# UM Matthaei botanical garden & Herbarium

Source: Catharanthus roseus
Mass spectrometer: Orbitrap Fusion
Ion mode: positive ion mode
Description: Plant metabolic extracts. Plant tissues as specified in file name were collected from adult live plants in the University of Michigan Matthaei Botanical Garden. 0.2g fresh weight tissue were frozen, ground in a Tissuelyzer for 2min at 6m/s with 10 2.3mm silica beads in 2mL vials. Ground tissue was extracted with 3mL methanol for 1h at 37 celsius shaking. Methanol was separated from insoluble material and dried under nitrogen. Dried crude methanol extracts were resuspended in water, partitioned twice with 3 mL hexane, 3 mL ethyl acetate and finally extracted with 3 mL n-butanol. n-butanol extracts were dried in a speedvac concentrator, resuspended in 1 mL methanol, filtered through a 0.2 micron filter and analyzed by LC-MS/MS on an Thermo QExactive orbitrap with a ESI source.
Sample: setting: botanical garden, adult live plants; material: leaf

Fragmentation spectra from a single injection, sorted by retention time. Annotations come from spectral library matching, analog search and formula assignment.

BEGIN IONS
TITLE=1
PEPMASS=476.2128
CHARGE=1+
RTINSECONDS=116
85.0288 6 C4H5O2+
116.0706 9
141.0544 7 C7H9O3+
194.1171 6 C11H16NO2+
211.0961 22 C11H15O4+
212.0911 6 C10H14NO4+
226.1062 6
244.1177 8 C11H18NO5+
264.1226 14 C14H18NO4+
282.1330 13 C14H20NO5+
296.1134 4 C14H18NO6+
296.1482 43 C15H22NO5+
314.1589 100 C15H24NO6+
476.2117 90 C21H34NO11+ (precursor)
END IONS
Formula only (level 4): ion C21H34NO11+; adduct uncertain.

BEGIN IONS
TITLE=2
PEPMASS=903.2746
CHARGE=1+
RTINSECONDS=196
71.0497 7 C4H7O+
83.0497 1
85.0288 14 C4H5O2+
111.0440 1
129.0547 8 C6H9O3+
147.0650 3 C6H11O4+
163.0594 1
239.0904 1
287.0544 100 C15H11O6+
329.0633 1
449.1071 46 C21H21O11+
611.1525 1
END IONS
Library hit: CC1OC(OCC2OC(Oc3c(-c4ccc(O)cc4)oc4cc(OC5OC(CO)C(O)C(O)C5OC5OC(C)C(O)C(O)C5O)cc(O)c4c3=O)C(O)C(O)C2O)C(O)C(O)C1O; C39H50O24; [M+H]+. No standard was run, so an isomer is possible.

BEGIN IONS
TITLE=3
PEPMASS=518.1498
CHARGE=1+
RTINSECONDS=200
85.0288 21 C4H5O2+
97.0286 8 C5H5O2+
127.0388 13 C6H7O3+
145.0492 11 C6H9O4+
163.0386 12 C9H7O3+
203.0335 100 C11H7O4+
261.0386 11 C13H9O6+
279.0499 42 C13H11O7+
291.0489 47 C14H11O7+
321.0601 21 C15H13O8+
335.3910 7
339.0704 63 C15H15O9+
356.1677 11
503.6776 7
END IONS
Likely formula C21H24O14 ([M+NH4]+, ion C21H28NO14+). (p = 0.97)

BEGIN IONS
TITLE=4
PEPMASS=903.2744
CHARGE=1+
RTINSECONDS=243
71.0497 6 C4H7O+
85.0288 14 C4H5O2+
111.0439 6 C6H7O2+
129.0546 11 C6H9O3+
147.0648 4
153.0545 2
163.0602 2
239.0911 4
275.1147 2
287.0552 4
293.1218 3
303.0493 100 C15H11O7+
449.1088 5 C21H21O11+
465.1016 3
END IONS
CC1OC(OCC2OC(Oc3c(-c4ccc(O)cc4)oc4cc(OC5OC(CO)C(O)C(O)C5OC5OC(C)C(O)C(O)C5O)cc(O)c4c3=O)C(O)C(O)C2O)C(O)C(O)C1O or a close isomer (C39H50O24, [M+H]+). (p = 0.95)

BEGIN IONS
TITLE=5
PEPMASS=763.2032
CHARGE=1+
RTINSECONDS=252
71.0497 1 C4H7O+
85.0288 1 C4H5O2+
308.0287 2
309.0355 2
331.0993 24 C12H20NaO9+
477.1570 100
485.2244 3
617.1454 1
763.2037 45 C33H40NaO19+ (precursor)
END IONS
Level 3: C33H40O19 | [M+Na]+ | Clitorin or isomer | CC1OC(OCC2OC(Oc3c(-c4ccc(O)cc4)oc4cc(O)cc(O)c4c3=O)C(OC3OC(C)C(O)C(O)C3O)C(O)C2O)C(O)C(O)C1O
